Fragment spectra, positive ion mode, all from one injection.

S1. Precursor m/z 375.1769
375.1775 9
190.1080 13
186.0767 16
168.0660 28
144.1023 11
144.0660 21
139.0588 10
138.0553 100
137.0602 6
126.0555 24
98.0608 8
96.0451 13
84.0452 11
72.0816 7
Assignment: Tentative composition C16H27N2O8+. Eluted at 5.3 min.
Annotated peaks: m/z 72.0816 C4H10N+; m/z 84.0452 C4H6NO+; m/z 96.0451 C5H6NO+; m/z 98.0608 C5H8NO+; m/z 126.0555 C6H8NO2+; m/z 137.0602 C8H9O2+; m/z 138.0553 C7H8NO2+; m/z 144.0660 C6H10NO3+; m/z 144.1023 C7H14NO2+; m/z 168.0660 C8H10NO3+; m/z 186.0767 C8H12NO4+; m/z 190.1080 C8H16NO4+; m/z 375.1775 C16H27N2O8+ precursor

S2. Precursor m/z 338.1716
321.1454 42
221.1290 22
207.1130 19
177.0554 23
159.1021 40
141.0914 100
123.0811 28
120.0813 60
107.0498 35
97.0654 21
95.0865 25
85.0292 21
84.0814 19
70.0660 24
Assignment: Composition C16H24N3O5+; not identified further. Eluted at 5.3 min.
Annotated peaks: m/z 70.0660 C4H8N+; m/z 84.0814 C5H10N+; m/z 85.0292 C4H5O2+; m/z 95.0865 C7H11+; m/z 97.0654 C6H9O+; m/z 107.0498 C7H7O+; m/z 120.0813 C8H10N+; m/z 123.0811 C8H11O+; m/z 141.0914 C8H13O2+; m/z 159.1021 C8H15O3+; m/z 177.0554 C10H9O3+; m/z 207.1130 C11H15N2O2+; m/z 221.1290 C12H17N2O2+; m/z 321.1454 C16H21N2O5+ loss of NH3

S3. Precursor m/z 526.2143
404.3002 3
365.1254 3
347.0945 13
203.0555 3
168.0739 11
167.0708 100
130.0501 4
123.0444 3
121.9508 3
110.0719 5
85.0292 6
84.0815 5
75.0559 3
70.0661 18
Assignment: Ion C21H36NO14+, likely [M+NH4]+ of C21H32O14; structure open. Eluted at 5.4 min.
Annotated peaks: m/z 85.0292 C4H5O2+; m/z 167.0708 C9H11O3+

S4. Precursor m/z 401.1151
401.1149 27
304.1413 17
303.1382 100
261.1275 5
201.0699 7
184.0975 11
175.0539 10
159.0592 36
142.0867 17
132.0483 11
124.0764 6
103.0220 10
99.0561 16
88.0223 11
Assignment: Ion C13H26N2O8PS+, likely [M+H]+ of C13H25N2O8PS; structure open. Likely class: Carboxylic acids and derivatives. Eluted at 5.4 min.
Annotated peaks: m/z 88.0223 C3H6NS+; m/z 99.0561 C4H7N2O+; m/z 103.0220 C4H7OS+; m/z 124.0764 C7H10NO+; m/z 132.0483 C5H10NOS+; m/z 142.0867 C7H12NO2+; m/z 159.0592 C6H11N2OS+; m/z 175.0539 C6H11N2O2S+; m/z 184.0975 C9H14NO3+; m/z 201.0699 C8H13N2O2S+; m/z 303.1382 C13H23N2O4S+ loss of H3PO4; m/z 401.1149 C13H26N2O8PS+ precursor
Ranked candidates for C13H25N2O8PS [M+H]+: 0.60 S-acetylphosphopantotheine, CC(=O)SCCNC(=O)CCNC(=O)C(O)C(C)(C)COP(=O)(O)O; 0.40 not listed

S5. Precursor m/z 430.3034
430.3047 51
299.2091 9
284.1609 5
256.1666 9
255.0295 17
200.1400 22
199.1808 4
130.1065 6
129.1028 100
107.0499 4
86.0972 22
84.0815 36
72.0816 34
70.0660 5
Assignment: Ion C20H40N5O5+, likely [M+H]+ of C20H39N5O5; structure open. Eluted at 5.4 min.
Annotated peaks: m/z 70.0660 C4H8N+; m/z 72.0816 C4H10N+; m/z 84.0815 C5H10N+; m/z 86.0972 C5H12N+; m/z 107.0499 C7H7O+; m/z 129.1028 C6H13N2O+; m/z 200.1400 C9H18N3O2+; m/z 256.1666 C12H22N3O3+; m/z 299.2091 C14H27N4O3+; m/z 430.3047 C20H40N5O5+ precursor

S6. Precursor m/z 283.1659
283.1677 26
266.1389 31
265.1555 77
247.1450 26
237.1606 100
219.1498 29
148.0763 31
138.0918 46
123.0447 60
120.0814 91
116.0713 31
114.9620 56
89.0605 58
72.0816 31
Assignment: Ion C14H23N2O4+, likely [M+H]+ of C14H22N2O4; structure open. Likely class: Carboxylic acids and derivatives. Eluted at 5.4 min.
Annotated peaks: m/z 72.0816 C4H10N+; m/z 116.0713 C5H10NO2+; m/z 120.0814 C8H10N+; m/z 123.0447 C7H7O2+; m/z 138.0918 C8H12NO+; m/z 148.0763 C9H10NO+; m/z 219.1498 C13H19N2O+ loss of CH2O2 + H2O; m/z 237.1606 C13H21N2O2+ loss of CH2O2; m/z 247.1450 C14H19N2O2+ loss of 2 H2O; m/z 265.1555 C14H21N2O3+ loss of H2O; m/z 283.1677 C14H23N2O4+ precursor

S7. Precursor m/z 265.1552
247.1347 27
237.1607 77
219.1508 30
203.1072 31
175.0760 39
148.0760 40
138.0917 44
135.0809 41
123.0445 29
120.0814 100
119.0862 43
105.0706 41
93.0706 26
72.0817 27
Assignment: Unknown. Eluted at 5.4 min.

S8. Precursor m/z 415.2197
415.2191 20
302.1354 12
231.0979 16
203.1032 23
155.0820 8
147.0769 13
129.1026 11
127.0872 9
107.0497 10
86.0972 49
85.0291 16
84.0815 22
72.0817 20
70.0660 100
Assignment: Ion C18H31N4O7+, likely [M+H]+ of C18H30N4O7; structure open. Eluted at 5.4 min.
Annotated peaks: m/z 70.0660 C4H8N+; m/z 72.0817 C4H10N+; m/z 84.0815 C5H10N+; m/z 85.0291 C4H5O2+; m/z 86.0972 C5H12N+; m/z 107.0497 C7H7O+; m/z 127.0872 C6H11N2O+; m/z 129.1026 C6H13N2O+; m/z 147.0769 C5H11N2O3+; m/z 155.0820 C7H11N2O2+; m/z 203.1032 C8H15N2O4+; m/z 231.0979 C9H15N2O5+; m/z 415.2191 C18H31N4O7+ precursor

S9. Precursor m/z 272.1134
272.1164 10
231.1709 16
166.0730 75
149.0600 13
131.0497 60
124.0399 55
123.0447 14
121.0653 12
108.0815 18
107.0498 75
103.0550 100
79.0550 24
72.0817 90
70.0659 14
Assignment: Tentative composition C12H18NO6+. Eluted at 5.4 min.
Annotated peaks: m/z 70.0659 C4H8N+; m/z 72.0817 C4H10N+; m/z 79.0550 C6H7+; m/z 103.0550 C8H7+; m/z 107.0498 C7H7O+; m/z 108.0815 C7H10N+; m/z 121.0653 C8H9O+; m/z 123.0447 C7H7O2+; m/z 124.0399 C6H6NO2+; m/z 131.0497 C9H7O+; m/z 149.0600 C9H9O2+; m/z 272.1164 C12H18NO6+ precursor

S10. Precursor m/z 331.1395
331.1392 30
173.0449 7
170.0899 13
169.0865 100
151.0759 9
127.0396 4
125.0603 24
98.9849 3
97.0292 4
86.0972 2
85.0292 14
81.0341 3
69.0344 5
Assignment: Ion C15H23O8+, likely [M+H]+ of C15H22O8; structure open. Eluted at 5.4 min.
Annotated peaks: m/z 69.0344 C4H5O+; m/z 85.0292 C4H5O2+; m/z 125.0603 C7H9O2+; m/z 127.0396 C6H7O3+; m/z 151.0759 C9H11O2+; m/z 169.0865 C9H13O3+; m/z 173.0449 C7H9O5+; m/z 331.1392 C15H23O8+ precursor

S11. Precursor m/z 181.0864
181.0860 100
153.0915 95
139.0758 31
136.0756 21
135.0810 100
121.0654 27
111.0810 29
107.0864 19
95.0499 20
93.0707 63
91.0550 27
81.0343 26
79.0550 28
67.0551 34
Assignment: Composition C10H13O3+; not identified further. Eluted at 5.4 min.
Annotated peaks: m/z 67.0551 C5H7+; m/z 79.0550 C6H7+; m/z 81.0343 C5H5O+; m/z 91.0550 C7H7+ loss of C3H6O3; m/z 93.0707 C7H9+ loss of C3H4O3; m/z 95.0499 C6H7O+ loss of C4H6O2; m/z 107.0864 C8H11+ loss of C2H2O3; m/z 111.0810 C7H11O+ loss of C3H2O2; m/z 121.0654 C8H9O+ loss of C2H4O2; m/z 135.0810 C9H11O+ loss of CH2O2; m/z 139.0758 C8H11O2+ loss of C2H2O; m/z 153.0915 C9H13O2+ loss of CO; m/z 181.0860 C10H13O3+ precursor

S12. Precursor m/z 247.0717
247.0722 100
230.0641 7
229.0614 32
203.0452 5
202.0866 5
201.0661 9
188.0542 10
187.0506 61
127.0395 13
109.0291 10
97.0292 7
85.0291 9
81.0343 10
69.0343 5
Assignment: Composition C12H11N2O4+; not identified further. Eluted at 5.5 min.
Annotated peaks: m/z 69.0343 C4H5O+; m/z 81.0343 C5H5O+; m/z 85.0291 C4H5O2+; m/z 97.0292 C5H5O2+; m/z 109.0291 C6H5O2+; m/z 127.0395 C6H7O3+; m/z 187.0506 C10H7N2O2+ loss of C2H4O2; m/z 201.0661 C11H9N2O2+ loss of CH2O2; m/z 229.0614 C12H9N2O3+ loss of H2O; m/z 247.0722 C12H11N2O4+ precursor

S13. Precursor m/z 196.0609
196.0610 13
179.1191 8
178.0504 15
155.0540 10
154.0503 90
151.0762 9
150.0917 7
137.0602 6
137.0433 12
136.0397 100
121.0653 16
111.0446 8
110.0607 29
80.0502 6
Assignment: Ion C9H10NO4+, likely [M+H]+ of C9H9NO4; structure open. Likely class: Benzene and substituted derivatives. Eluted at 5.5 min.
Annotated peaks: m/z 80.0502 C5H6N+; m/z 110.0607 C6H8NO+ loss of C3H2O3; m/z 111.0446 C6H7O2+ loss of C3H3NO2; m/z 121.0653 C8H9O+ loss of CHNO3; m/z 136.0397 C7H6NO2+ loss of C2H4O2; m/z 137.0602 C8H9O2+ loss of CHNO2; m/z 154.0503 C7H8NO3+ loss of C2H2O; m/z 178.0504 C9H8NO3+ loss of H2O; m/z 196.0610 C9H10NO4+ precursor
Ranked candidates for C9H9NO4 [M+H]+: 0.16 3-Acetamido-4-hydroxybenzoic acid, CC(=O)Nc1cc(C(=O)O)ccc1O; 0.04 4-acetamido-3-hydroxybenzoic acid, CC(=O)Nc1ccc(C(=O)O)cc1O; 0.80 not listed

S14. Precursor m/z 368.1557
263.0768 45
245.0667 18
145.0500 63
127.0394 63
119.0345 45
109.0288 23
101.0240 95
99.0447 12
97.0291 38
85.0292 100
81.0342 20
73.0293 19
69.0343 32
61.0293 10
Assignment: Ion C14H26NO10+, likely [M+NH4]+ of C14H22O10; structure open. Eluted at 5.5 min.
Annotated peaks: m/z 61.0293 C2H5O2+; m/z 69.0343 C4H5O+; m/z 73.0293 C3H5O2+; m/z 81.0342 C5H5O+; m/z 85.0292 C4H5O2+; m/z 97.0291 C5H5O2+; m/z 99.0447 C5H7O2+; m/z 101.0240 C4H5O3+; m/z 109.0288 C6H5O2+; m/z 119.0345 C4H7O4+; m/z 127.0394 C6H7O3+; m/z 145.0500 C6H9O4+; m/z 263.0768 C10H15O8+

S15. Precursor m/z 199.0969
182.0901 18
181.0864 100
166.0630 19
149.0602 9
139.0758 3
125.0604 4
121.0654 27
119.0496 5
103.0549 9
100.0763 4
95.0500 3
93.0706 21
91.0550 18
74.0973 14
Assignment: Ion C10H15O4+, likely [M+H]+ of C10H14O4; structure open. Likely class: Phenols. Eluted at 5.5 min.
Annotated peaks: m/z 91.0550 C7H7+; m/z 93.0706 C7H9+; m/z 103.0549 C8H7+ loss of C2H8O4; m/z 119.0496 C8H7O+ loss of C2H8O3; m/z 121.0654 C8H9O+ loss of C2H6O3; m/z 125.0604 C7H9O2+ loss of C3H6O2; m/z 149.0602 C9H9O2+ loss of CH6O2; m/z 166.0630 C9H10O3+•; m/z 181.0864 C10H13O3+ loss of H2O

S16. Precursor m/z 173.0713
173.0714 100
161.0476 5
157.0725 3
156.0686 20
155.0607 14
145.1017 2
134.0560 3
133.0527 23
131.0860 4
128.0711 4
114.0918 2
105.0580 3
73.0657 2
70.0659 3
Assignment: Ion C10H9N2O+, likely [M+H]+ of C10H8N2O; structure open. Eluted at 5.5 min.
Annotated peaks: m/z 105.0580 C7H7N+•; m/z 133.0527 C8H7NO+•; m/z 155.0607 C10H7N2+ loss of H2O; m/z 156.0686 C10H8N2+•; m/z 173.0714 C10H9N2O+ precursor
Ranked candidates for C10H8N2O [M+H]+: 0.10 4-quinolylaldoxime, ON=Cc1ccnc2ccccc12; 0.90 not listed

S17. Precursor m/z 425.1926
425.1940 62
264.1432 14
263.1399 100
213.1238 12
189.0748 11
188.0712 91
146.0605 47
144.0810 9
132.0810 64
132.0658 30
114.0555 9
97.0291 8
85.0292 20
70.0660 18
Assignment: Ion C20H29N2O8+, likely [M+H]+ of C20H28N2O8; structure open. Eluted at 5.5 min.
Annotated peaks: m/z 70.0660 C4H8N+; m/z 85.0292 C4H5O2+; m/z 97.0291 C5H5O2+; m/z 114.0555 C5H8NO2+; m/z 132.0658 C5H10NO3+; m/z 132.0810 C9H10N+; m/z 144.0810 C10H10N+; m/z 146.0605 C9H8NO+; m/z 188.0712 C11H10NO2+; m/z 213.1238 C10H17N2O3+; m/z 263.1399 C14H19N2O3+; m/z 425.1940 C20H29N2O8+ precursor
Ranked candidates for C20H28N2O8 [M+H]+: 0.08 CC(CNC(Cc1c[nH]c2ccccc12)C(=O)O)OC1OC(CO)C(O)C(O)C1O (in silico); 0.05 CC(COC1OC(CO)C(O)C(O)C1O)NC(Cc1c[nH]c2ccccc12)C(=O)O (in silico); 0.87 not listed

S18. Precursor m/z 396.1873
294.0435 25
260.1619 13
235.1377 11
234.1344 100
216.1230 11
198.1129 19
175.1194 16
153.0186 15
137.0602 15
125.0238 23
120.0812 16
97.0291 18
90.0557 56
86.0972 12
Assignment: Ion C16H30NO10+, likely [M+H]+ of C16H29NO10; structure open. Likely class: Fatty Acyls. Eluted at 5.5 min.
Annotated peaks: m/z 86.0972 C5H12N+; m/z 90.0557 C3H8NO2+; m/z 97.0291 C5H5O2+; m/z 120.0812 C8H10N+; m/z 125.0238 C6H5O3+; m/z 137.0602 C8H9O2+; m/z 153.0186 C7H5O4+; m/z 198.1129 C10H16NO3+; m/z 234.1344 C10H20NO5+

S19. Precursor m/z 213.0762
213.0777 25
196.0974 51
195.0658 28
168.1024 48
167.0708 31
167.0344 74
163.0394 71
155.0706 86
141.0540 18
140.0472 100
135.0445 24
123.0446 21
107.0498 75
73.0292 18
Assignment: Ion C10H13O5+, likely [M+H]+ of C10H12O5; structure open. Likely class: Organooxygen compounds. Eluted at 5.6 min.
Annotated peaks: m/z 73.0292 C3H5O2+; m/z 107.0498 C7H7O+; m/z 123.0446 C7H7O2+ loss of C3H6O3; m/z 135.0445 C8H7O2+ loss of C2H6O3; m/z 140.0472 C7H8O3+•; m/z 155.0706 C8H11O3+ loss of C2H2O2; m/z 163.0394 C9H7O3+ loss of CH6O2; m/z 167.0344 C8H7O4+ loss of C2H6O; m/z 167.0708 C9H11O3+ loss of CH2O2; m/z 195.0658 C10H11O4+ loss of H2O; m/z 213.0777 C10H13O5+ precursor

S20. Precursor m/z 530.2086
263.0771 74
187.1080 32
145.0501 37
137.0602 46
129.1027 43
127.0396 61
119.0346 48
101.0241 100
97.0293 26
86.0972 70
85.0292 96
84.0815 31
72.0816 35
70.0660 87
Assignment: Composition C20H36NO15+; not identified further. Eluted at 5.7 min.
Annotated peaks: m/z 85.0292 C4H5O2+; m/z 97.0293 C5H5O2+; m/z 101.0241 C4H5O3+; m/z 119.0346 C4H7O4+; m/z 127.0396 C6H7O3+; m/z 137.0602 C8H9O2+; m/z 145.0501 C6H9O4+; m/z 263.0771 C10H15O8+

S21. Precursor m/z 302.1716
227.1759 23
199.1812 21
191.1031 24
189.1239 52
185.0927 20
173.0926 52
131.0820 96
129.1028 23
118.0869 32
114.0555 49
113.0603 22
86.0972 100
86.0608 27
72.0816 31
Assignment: Ion C13H24N3O5+, likely [M+H]+ of C13H23N3O5; structure open. Eluted at 5.7 min.
Annotated peaks: m/z 72.0816 C4H10N+; m/z 86.0608 C4H8NO+; m/z 86.0972 C5H12N+; m/z 113.0603 C6H9O2+; m/z 114.0555 C5H8NO2+; m/z 118.0869 C5H12NO2+; m/z 129.1028 C6H13N2O+; m/z 131.0820 C5H11N2O2+; m/z 173.0926 C7H13N2O3+; m/z 185.0927 C8H13N2O3+; m/z 189.1239 C8H17N2O3+; m/z 191.1031 C7H15N2O4+; m/z 199.1812 C11H23N2O+; m/z 227.1759 C12H23N2O2+ loss of CHNO3

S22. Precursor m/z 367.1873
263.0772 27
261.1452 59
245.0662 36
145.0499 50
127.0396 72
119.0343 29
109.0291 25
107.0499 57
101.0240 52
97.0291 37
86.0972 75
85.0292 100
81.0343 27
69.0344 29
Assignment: Ion C18H27N2O6+, likely [M+H]+ of C18H26N2O6; structure open. Likely class: Carboxylic acids and derivatives. Eluted at 5.7 min.
Annotated peaks: m/z 69.0344 C4H5O+; m/z 81.0343 C5H5O+; m/z 85.0292 C4H5O2+; m/z 86.0972 C5H12N+; m/z 97.0291 C5H5O2+; m/z 101.0240 C4H5O3+; m/z 107.0499 C7H7O+; m/z 109.0291 C6H5O2+; m/z 119.0343 C4H7O4+; m/z 127.0396 C6H7O3+; m/z 145.0499 C6H9O4+; m/z 261.1452 C11H21N2O5+

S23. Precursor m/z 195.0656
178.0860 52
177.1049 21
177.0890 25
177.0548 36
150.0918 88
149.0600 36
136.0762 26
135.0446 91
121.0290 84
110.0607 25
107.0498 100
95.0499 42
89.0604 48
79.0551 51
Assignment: Ion C10H11O4+, likely [M+H]+ of C10H10O4; structure open. Eluted at 5.7 min.
Annotated peaks: m/z 79.0551 C6H7+; m/z 95.0499 C6H7O+; m/z 107.0498 C7H7O+ loss of C3H4O3; m/z 121.0290 C7H5O2+ loss of C3H6O2; m/z 135.0446 C8H7O2+ loss of C2H4O2; m/z 149.0600 C9H9O2+ loss of CH2O2; m/z 177.0548 C10H9O3+ loss of H2O

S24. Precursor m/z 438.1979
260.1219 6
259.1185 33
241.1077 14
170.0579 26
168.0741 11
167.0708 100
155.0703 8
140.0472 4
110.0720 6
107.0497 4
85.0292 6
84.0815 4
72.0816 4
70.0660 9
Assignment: Ion C18H32NO11+, likely [M+NH4]+ of C18H28O11; structure open. Eluted at 5.7 min.
Annotated peaks: m/z 85.0292 C4H5O2+; m/z 107.0497 C7H7O+; m/z 155.0703 C8H11O3+; m/z 167.0708 C9H11O3+; m/z 170.0579 C8H10O4+•; m/z 241.1077 C12H17O5+; m/z 259.1185 C12H19O6+
Ranked candidates for C18H28O11 [M+NH4]+: 0.12 COc1cc(CO)cc(OC)c1OC(CO)COC1OC(CO)C(O)C(O)C1O (in silico); 0.88 not listed

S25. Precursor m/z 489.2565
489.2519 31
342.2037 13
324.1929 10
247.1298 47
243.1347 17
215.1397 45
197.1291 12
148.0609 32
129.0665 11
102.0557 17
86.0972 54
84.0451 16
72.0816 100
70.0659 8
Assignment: Ion C21H37N4O9+, likely [M+H]+ of C21H36N4O9; structure open. Likely class: Polypeptides. Eluted at 5.8 min.
Annotated peaks: m/z 70.0659 C4H8N+; m/z 72.0816 C4H10N+; m/z 84.0451 C4H6NO+; m/z 86.0972 C5H12N+; m/z 102.0557 C4H8NO2+; m/z 129.0665 C5H9N2O2+; m/z 148.0609 C5H10NO4+; m/z 197.1291 C10H17N2O2+; m/z 215.1397 C10H19N2O3+; m/z 243.1347 C11H19N2O4+; m/z 247.1298 C10H19N2O5+; m/z 324.1929 C16H26N3O4+; m/z 342.2037 C16H28N3O5+
Ranked candidates for C21H36N4O9 [M+H]+: 0.06 CC(C)CC(NC(=O)C(N)CCC(=O)O)C(=O)NC(C(=O)NC(CCC(=O)O)C(=O)O)C(C)C (in silico); 0.04 CCC(C)C(NC(=O)C(N)CCC(=O)O)C(=O)NC(C(=O)NC(CCC(=O)O)C(=O)O)C(C)C (in silico); 0.90 not listed

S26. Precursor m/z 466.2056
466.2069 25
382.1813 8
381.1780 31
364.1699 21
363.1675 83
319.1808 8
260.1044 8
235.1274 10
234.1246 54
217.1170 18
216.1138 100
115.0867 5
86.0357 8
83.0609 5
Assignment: Not annotated. Eluted at 5.8 min.

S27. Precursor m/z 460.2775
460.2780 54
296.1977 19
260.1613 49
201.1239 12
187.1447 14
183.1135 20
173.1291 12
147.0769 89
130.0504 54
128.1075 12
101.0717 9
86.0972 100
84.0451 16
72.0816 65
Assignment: Ion C20H38N5O7+, likely [M+H]+ of C20H37N5O7; structure open. Eluted at 5.8 min.
Annotated peaks: m/z 72.0816 C4H10N+; m/z 84.0451 C4H6NO+; m/z 86.0972 C5H12N+; m/z 101.0717 C4H9N2O+; m/z 128.1075 C7H14NO+; m/z 130.0504 C5H8NO3+; m/z 147.0769 C5H11N2O3+; m/z 173.1291 C8H17N2O2+; m/z 183.1135 C9H15N2O2+; m/z 187.1447 C9H19N2O2+; m/z 201.1239 C9H17N2O3+; m/z 260.1613 C11H22N3O4+; m/z 296.1977 C15H26N3O3+; m/z 460.2780 C20H38N5O7+ precursor

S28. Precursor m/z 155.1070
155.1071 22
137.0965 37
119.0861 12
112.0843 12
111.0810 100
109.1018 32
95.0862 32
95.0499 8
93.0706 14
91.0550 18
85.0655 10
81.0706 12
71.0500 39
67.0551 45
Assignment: Composition C9H15O2+; not identified further. Eluted at 5.8 min.
Annotated peaks: m/z 67.0551 C5H7+ loss of C4H8O2; m/z 71.0500 C4H7O+ loss of C5H8O; m/z 81.0706 C6H9+ loss of C3H6O2; m/z 85.0655 C5H9O+ loss of C4H6O; m/z 91.0550 C7H7+ loss of C2H8O2; m/z 93.0706 C7H9+ loss of C2H6O2; m/z 95.0499 C6H7O+ loss of C3H8O; m/z 95.0862 C7H11+ loss of C2H4O2; m/z 109.1018 C8H13+ loss of CH2O2; m/z 111.0810 C7H11O+ loss of C2H4O; m/z 119.0861 C9H11+ loss of 2 H2O; m/z 137.0965 C9H13O+ loss of H2O; m/z 155.1071 C9H15O2+ precursor

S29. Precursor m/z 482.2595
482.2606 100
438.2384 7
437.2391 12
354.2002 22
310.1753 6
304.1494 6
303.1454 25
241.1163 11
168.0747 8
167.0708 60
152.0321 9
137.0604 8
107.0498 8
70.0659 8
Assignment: Ion C20H37N5NaO7+, likely [M+Na]+ of C20H37N5O7; structure open. Another ion of the same compound would help confirm this. Eluted at 5.8 min.
Annotated peaks: m/z 70.0659 C4H8N+; m/z 107.0498 C7H7O+; m/z 137.0604 C8H9O2+; m/z 152.0321 C5H7NNaO3+; m/z 167.0708 C9H11O3+; m/z 241.1163 C6H17N4O6+; m/z 310.1753 C13H25N3NaO4+; m/z 354.2002 C12H28N5O7+; m/z 437.2391 C19H34N4NaO6+ loss of CH3NO; m/z 482.2606 C20H37N5NaO7+ precursor

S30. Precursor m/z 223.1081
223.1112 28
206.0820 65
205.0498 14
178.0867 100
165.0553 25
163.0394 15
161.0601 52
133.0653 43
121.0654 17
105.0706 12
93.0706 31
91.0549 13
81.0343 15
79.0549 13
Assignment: Composition C11H15N2O3+; not identified further. Eluted at 5.9 min.
Annotated peaks: m/z 79.0549 C6H7+; m/z 81.0343 C5H5O+; m/z 91.0549 C7H7+; m/z 93.0706 C7H9+; m/z 105.0706 C8H9+; m/z 121.0654 C8H9O+; m/z 133.0653 C9H9O+ loss of C2H6N2O2; m/z 161.0601 C10H9O2+ loss of CH6N2O; m/z 163.0394 C9H7O3+ loss of C2H8N2; m/z 165.0553 C9H9O3+ loss of C2H6N2; m/z 178.0867 C10H12NO2+ loss of CH3NO; m/z 206.0820 C11H12NO3+ loss of NH3; m/z 223.1112 C11H15N2O3+ precursor

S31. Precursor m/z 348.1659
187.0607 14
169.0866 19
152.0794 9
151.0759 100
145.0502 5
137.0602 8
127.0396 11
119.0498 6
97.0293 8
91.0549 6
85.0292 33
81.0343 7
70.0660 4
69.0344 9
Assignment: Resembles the [M+NH4]+ spectrum of 3-[4-[(2S,3R,4S,5S,6R)-3,4,5-trihydroxy-6-(hydroxymethyl)oxan-2-yl]oxyphenyl]prop-2-enoic acid (O=C(O)C=Cc1ccc(OC2OC(CO)C(O)C(O)C2O)cc1, m/z 344.1340); the precursor differs by +H4. That gives C15H22O8 ([M+NH4]+). Likely change: four more hydrogens. Treat the relationship as a lead only. Eluted at 5.9 min.
Annotated peaks: m/z 69.0344 C4H5O+; m/z 81.0343 C5H5O+; m/z 85.0292 C4H5O2+; m/z 97.0293 C5H5O2+; m/z 119.0498 C8H7O+; m/z 127.0396 C6H7O3+; m/z 145.0502 C6H9O4+; m/z 151.0759 C9H11O2+; m/z 169.0866 C9H13O3+

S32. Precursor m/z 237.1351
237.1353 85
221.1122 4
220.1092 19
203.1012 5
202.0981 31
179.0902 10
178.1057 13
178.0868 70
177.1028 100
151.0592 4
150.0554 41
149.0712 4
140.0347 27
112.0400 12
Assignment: Composition C11H17N4O2+; not identified further. Eluted at 5.9 min.
Annotated peaks: m/z 112.0400 C5H6NO2+; m/z 140.0347 C4H4N4O2+•; m/z 150.0554 C8H8NO2+ loss of C3H9N3; m/z 177.1028 C10H13N2O+ loss of CH4N2O; m/z 178.0868 C10H12NO2+ loss of CH5N3; m/z 202.0981 C11H12N3O+ loss of H2O + NH3; m/z 220.1092 C11H14N3O2+ loss of NH3; m/z 237.1353 C11H17N4O2+ precursor

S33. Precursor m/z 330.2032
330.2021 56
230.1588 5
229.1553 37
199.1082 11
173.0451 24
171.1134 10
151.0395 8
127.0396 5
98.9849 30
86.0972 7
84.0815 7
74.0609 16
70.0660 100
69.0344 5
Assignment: Unassigned. Eluted at 5.9 min.

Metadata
Species: Cyrtopodium glutiniferum
Mass spectrometer: Q Exactive Plus
Preparation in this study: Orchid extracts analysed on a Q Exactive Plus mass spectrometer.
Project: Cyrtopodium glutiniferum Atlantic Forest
